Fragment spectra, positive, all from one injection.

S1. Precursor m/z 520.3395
1) 86.0965 [4] (C5H12N+)
2) 95.0851 [3]
3) 104.1074 [21] (C5H14NO+)
4) 105.1116 [4]
5) 113.0992 [2]
6) 125.0011 [16]
7) 127.0685 [3]
8) 135.0862 [2]
9) 143.1132 [4]
10) 155.0693 [3]
11) 159.0901 [3]
12) 163.1059 [3]
13) 169.0965 [2]
14) 183.1349 [3]
15) 184.0728 [100] (C5H15NO4P+)
16) 185.0775 [10]
17) 187.9419 [3]
18) 189.1160 [4]
19) 209.0008 [3]
20) 209.1275 [3]
21) 213.1209 [4]
22) 228.1872 [3]
23) 231.1297 [3]
24) 243.1377 [3]
25) 245.0667 [3]
26) 245.0885 [4]
27) 245.1460 [3]
28) 258.1099 [3]
29) 293.1192 [4]
30) 323.0801 [3]
31) 337.2737 [6] (C21H37O3+)
32) 385.0832 [3]
33) 502.3255 [5]
34) 503.3302 [3]
35) 517.3018 [4]
36) 520.3396 [19] (C26H51NO7P+ (precursor))
Annotation?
LPC 18:2, C26H50NO7P, [M+H]+; lysophosphatidylcholine by its class-specific fragments. Retention 359 s.

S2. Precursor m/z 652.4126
1) 87.0454 [7]
2) 89.0604 [40] (C4H9O2+)
3) 117.0912 [4] (C6H13O2+)
4) 131.0720 [6]
5) 133.0862 [100]
6) 134.0903 [8]
7) 175.0954 [7]
8) 177.0156 [2]
9) 177.1123 [38]
10) 178.1135 [5]
11) 179.1215 [3]
12) 181.0494 [3]
13) 195.1235 [3]
14) 219.1220 [4]
15) 221.1401 [16] (C13H19NO2+•)
16) 265.1609 [7]
17) 283.1755 [5]
18) 307.1522 [3]
19) 309.1953 [4]
20) 325.1676 [2]
21) 327.1980 [2]
22) 328.2068 [2]
23) 351.1826 [2]
24) 353.2092 [4]
25) 383.1419 [2]
26) 393.1939 [5]
27) 397.2386 [4]
28) 415.2504 [2]
29) 459.2767 [2]
30) 547.3319 [3]
31) 548.3367 [3]
32) 635.3163 [2]
33) 635.3854 [26] (C28H59O15+)
34) 636.3905 [9]
35) 637.3950 [2]
36) 652.4098 [9] (C28H62NO15+ (precursor))
What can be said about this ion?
Level 3: C28H58O15 | [M+NH4]+ | HO-PEG14-OH or isomer | OCCOCCOCCOCCOCCOCCOCCOCCOCCOCCOCCOCCOCCOCCO. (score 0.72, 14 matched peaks). Retention 181 s.

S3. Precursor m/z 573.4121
1) 105.0702 [1]
2) 125.0959 [2]
3) 151.1124 [1]
4) 227.1268 [1]
5) 315.1594 [4]
6) 317.1726 [100] (C17H26NaO4+)
7) 318.1755 [16]
8) 319.1837 [5]
9) 320.1890 [1]
10) 539.4317 [1]
11) 571.0623 [1]
12) 571.3989 [3]
13) 571.4568 [5]
14) 573.4106 [16] (C33H58NaO6+ (precursor))
What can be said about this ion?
C33H58NaO6+; most likely C33H58O6 as [M+Na]+. No structure assigned. Retention 517 s.

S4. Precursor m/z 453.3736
1) 81.0717 [21]
2) 93.0723 [15]
3) 95.0863 [53] (C7H11+)
4) 105.0717 [12]
5) 109.1030 [22]
6) 119.0867 [23]
7) 121.1026 [15]
8) 123.1180 [18]
9) 133.1016 [16]
10) 135.1186 [18]
11) 137.1330 [64] (C10H17+)
12) 147.1194 [10]
13) 149.1322 [21] (C11H17+)
14) 161.1315 [15] (C12H17+)
15) 171.1183 [10]
16) 173.1344 [14]
17) 175.1482 [10] (C13H19+)
18) 176.1551 [11] (C13H20+•)
19) 177.1642 [9] (C13H21+)
20) 185.1336 [16] (C14H17+)
21) 187.1468 [24]
22) 189.1647 [29] (C14H21+)
23) 190.1721 [8]
24) 191.1821 [13]
25) 201.1642 [17] (C15H21+)
26) 203.1792 [100] (C15H23+)
27) 204.1819 [13]
28) 205.1940 [9] (C15H25+)
29) 213.1632 [28] (C16H21+)
30) 214.1696 [11]
31) 215.1797 [26] (C16H23+)
32) 241.1954 [16] (C18H25+)
33) 257.2278 [10] (C19H29+)
34) 263.2007 [10] (C17H27O2+)
35) 393.3545 [16]
36) 394.3531 [11]
Annotation?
Composition C31H49O2+; not identified further. Class: Prenol lipids. Retention 532 s.

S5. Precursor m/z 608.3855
1) 87.0451 [4] (C4H7O2+)
2) 89.0607 [41] (C4H9O2+)
3) 90.0635 [5]
4) 121.0680 [3]
5) 131.0705 [7]
6) 132.0758 [3]
7) 133.0857 [100]
8) 134.0891 [12]
9) 134.9984 [3]
10) 175.0964 [8]
11) 177.1122 [29]
12) 178.1161 [4]
13) 181.0471 [8]
14) 221.1364 [15]
15) 223.1575 [5]
16) 263.1492 [3]
17) 265.1657 [9] (C12H25O6+)
18) 267.1564 [7]
19) 268.1590 [5]
20) 291.1199 [4]
21) 308.1539 [3]
22) 309.1859 [3] (C21H25O2+)
23) 310.1949 [3]
24) 325.1986 [4]
25) 337.1578 [3]
26) 347.1424 [3]
27) 349.1603 [5]
28) 353.2122 [4]
29) 363.1366 [5]
30) 363.1811 [3]
31) 365.1897 [5]
32) 367.2083 [7]
33) 503.3075 [3]
34) 591.3585 [19]
35) 592.3604 [12]
36) 608.3815 [9] (C26H58NO14+ (precursor))
Identity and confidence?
Tentative: HO-PEG13-OH (C26H54O14, [M+NH4]+), OCCOCCOCCOCCOCCOCCOCCOCCOCCOCCOCCOCCOCCO, or a close isomer. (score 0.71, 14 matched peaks). Retention 177 s.

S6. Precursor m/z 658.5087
1) 87.0451 [3]
2) 89.0603 [14] (C4H9O2+)
3) 102.0676 [4]
4) 109.1010 [2]
5) 113.1338 [2]
6) 117.0912 [3]
7) 124.0804 [3]
8) 131.0714 [2]
9) 133.0867 [27]
10) 134.0909 [3]
11) 146.0940 [4]
12) 166.0898 [2]
13) 177.1120 [16]
14) 178.1158 [2]
15) 199.0942 [2]
16) 221.1397 [7] (C10H21O5+)
17) 227.1295 [3]
18) 243.1212 [2]
19) 265.1647 [3]
20) 283.1765 [5] (C12H27O7+)
21) 283.2629 [100]
22) 284.2657 [24]
23) 285.2689 [4]
24) 333.1877 [3]
25) 349.1808 [2]
26) 375.1989 [2]
27) 377.2134 [5]
28) 393.2109 [2]
29) 421.2411 [3]
30) 479.2453 [2]
31) 481.2604 [2]
32) 485.3099 [2]
33) 525.2881 [3]
34) 569.3096 [3]
35) 639.3557 [2]
36) 656.3507 [2]
Annotation?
C33H72NO11+; most likely C33H68O11 as [M+NH4]+. No structure assigned. Class: Organooxygen compounds. Retention 394 s.
Candidates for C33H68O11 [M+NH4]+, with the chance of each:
- C13-Alcohol-10-ethoxylate, CCCCCCCCCCCCCOCCOCCOCCOCCOCCOCCOCCOCCOCCOCCO (0.49)
- CC(C)CCCCCCCCCCOCCOCCOCCOCCOCCOCCOCCOCCOCCOCCO (0.06)
- none of these (0.45)

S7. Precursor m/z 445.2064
1) 111.0449 [13] (C6H7O2+)
2) 119.0859 [9] (C9H11+)
3) 123.0804 [7] (C8H11O+)
4) 131.0847 [8] (C10H11+)
5) 133.0649 [7] (C9H9O+)
6) 135.0809 [6] (C9H11O+)
7) 143.0850 [4] (C11H11+)
8) 145.0638 [6] (C10H9O+)
9) 145.1001 [7]
10) 147.0814 [12] (C10H11O+)
11) 155.1060 [4]
12) 157.0995 [5]
13) 159.0810 [13] (C11H11O+)
14) 159.1169 [13] (C12H15+)
15) 161.0968 [9] (C11H13O+)
16) 172.0869 [6]
17) 173.1337 [9] (C13H17+)
18) 175.0748 [22] (C11H11O2+)
19) 187.0719 [5]
20) 187.1122 [20] (C13H15O+)
21) 189.0916 [17] (C12H13O2+)
22) 191.1095 [5]
23) 193.0863 [38] (C11H13O3+)
24) 194.0872 [8]
25) 199.1127 [16] (C14H15O+)
26) 200.1141 [5]
27) 201.1269 [7] (C14H17O+)
28) 203.1043 [4]
29) 205.1221 [4] (C13H17O2+)
30) 211.1115 [10] (C15H15O+)
31) 217.1222 [12] (C14H17O2+)
32) 229.1212 [13] (C15H17O2+)
33) 247.1322 [25] (C15H19O3+)
34) 248.1372 [4]
35) 265.1436 [100] (C15H21O4+)
36) 266.1465 [17]
Identity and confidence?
[M+H]+ of C21H32O10; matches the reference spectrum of O=C(O)C=C(C)C=CC1(O)C2(C)COC1(C)CC(OC1OC(CO)C(O)C(O)C1O)C2. Regioisomers cannot be ruled out by MS2. Compound class: Lipids and lipid-like molecules / Prenol lipids. Retention 150 s.

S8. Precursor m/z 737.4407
1) 109.0654 [13]
2) 125.0963 [14] (C8H13O+)
3) 147.0976 [10]
4) 151.1138 [15] (C7H16FO2+)
5) 163.1098 [13]
6) 181.0577 [12]
7) 183.0730 [9]
8) 189.1098 [10]
9) 211.0950 [11] (C7H11N6O2+)
10) 213.1092 [16] (C7H13N6O2+)
11) 227.1256 [25] (C8H15N6O2+)
12) 227.1818 [15] (C14H24FO+)
13) 228.1361 [10] (C8H15FN7+)
14) 245.1457 [12]
15) 313.1680 [11]
16) 319.2275 [10] (C18H28FN4+)
17) 349.1804 [10]
18) 351.2162 [12]
19) 355.2404 [16]
20) 387.2401 [13]
21) 393.1845 [11]
22) 409.2179 [32] (C29H29O2+)
23) 411.2276 [16]
24) 419.2655 [10]
25) 421.2128 [10]
26) 467.1922 [21] (C25H23N8O2+)
27) 507.2953 [9]
28) 519.2867 [14]
29) 527.7970 [10]
30) 532.3066 [11]
31) 549.3394 [14]
32) 551.2814 [11]
33) 577.3613 [9]
34) 734.4998 [12]
35) 735.4305 [74]
36) 737.4368 [100] (C41H54FN10O2+ (precursor))
Identity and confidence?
Formula C41H53FN10O2 ([M+H]+), rings plus double bonds: 20. No structure assigned. Retention 348 s.

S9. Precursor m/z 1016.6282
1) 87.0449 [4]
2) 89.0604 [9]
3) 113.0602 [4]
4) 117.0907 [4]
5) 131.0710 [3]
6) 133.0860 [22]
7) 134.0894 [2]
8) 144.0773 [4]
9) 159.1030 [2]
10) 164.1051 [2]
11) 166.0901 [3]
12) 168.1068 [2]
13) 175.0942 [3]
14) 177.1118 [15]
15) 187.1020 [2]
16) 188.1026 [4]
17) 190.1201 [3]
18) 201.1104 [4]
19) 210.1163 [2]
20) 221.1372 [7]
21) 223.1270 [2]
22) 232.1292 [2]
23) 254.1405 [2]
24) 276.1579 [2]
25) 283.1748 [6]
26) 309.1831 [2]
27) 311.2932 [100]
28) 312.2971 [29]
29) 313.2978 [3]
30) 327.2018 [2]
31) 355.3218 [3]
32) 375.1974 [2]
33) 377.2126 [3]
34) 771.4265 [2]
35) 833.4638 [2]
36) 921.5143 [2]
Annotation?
Unknown. Retention 424 s.

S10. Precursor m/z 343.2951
1) 81.0728 [1]
2) 93.0711 [2]
3) 95.0849 [2]
4) 97.1009 [3]
5) 101.0952 [2]
6) 107.0553 [1]
7) 109.1038 [3]
8) 113.1310 [1]
9) 119.0678 [1]
10) 123.1174 [1]
11) 133.0994 [2]
12) 139.1130 [2]
13) 149.0070 [2]
14) 155.0049 [1]
15) 159.0047 [1]
16) 166.1287 [1]
17) 183.1742 [10] (C12H23O+)
18) 183.2158 [1]
19) 184.1770 [3]
20) 185.1346 [1]
21) 190.0880 [1]
22) 211.0557 [1]
23) 211.1511 [1]
24) 225.0664 [1]
25) 226.2181 [2]
26) 233.0653 [1]
27) 240.2315 [100] (C15H30NO+)
28) 241.2354 [15]
29) 242.2381 [3]
30) 243.2588 [2]
31) 247.0816 [2]
32) 248.1628 [1]
33) 275.2044 [1]
34) 295.0035 [1]
35) 301.0991 [1]
36) 307.1871 [1]
Which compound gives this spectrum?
Composition C19H39N2O3+; not identified further. Class: Carboxylic acids and derivatives. Retention 290 s.

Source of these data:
Species: Homo sapiens
Acquired on: maXis
Preparation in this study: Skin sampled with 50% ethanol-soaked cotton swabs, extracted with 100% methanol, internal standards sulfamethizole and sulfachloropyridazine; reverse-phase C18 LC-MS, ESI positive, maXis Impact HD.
Sample: clinical group: transplant recipients, chronic illness; time: lab visit; method: reverse phase C18, ESI positive, maXis Impact HD; material: face skin swab; extract: methanol 100%; treatment: immunosuppressant therapy after organ transplant; side: Right
Project: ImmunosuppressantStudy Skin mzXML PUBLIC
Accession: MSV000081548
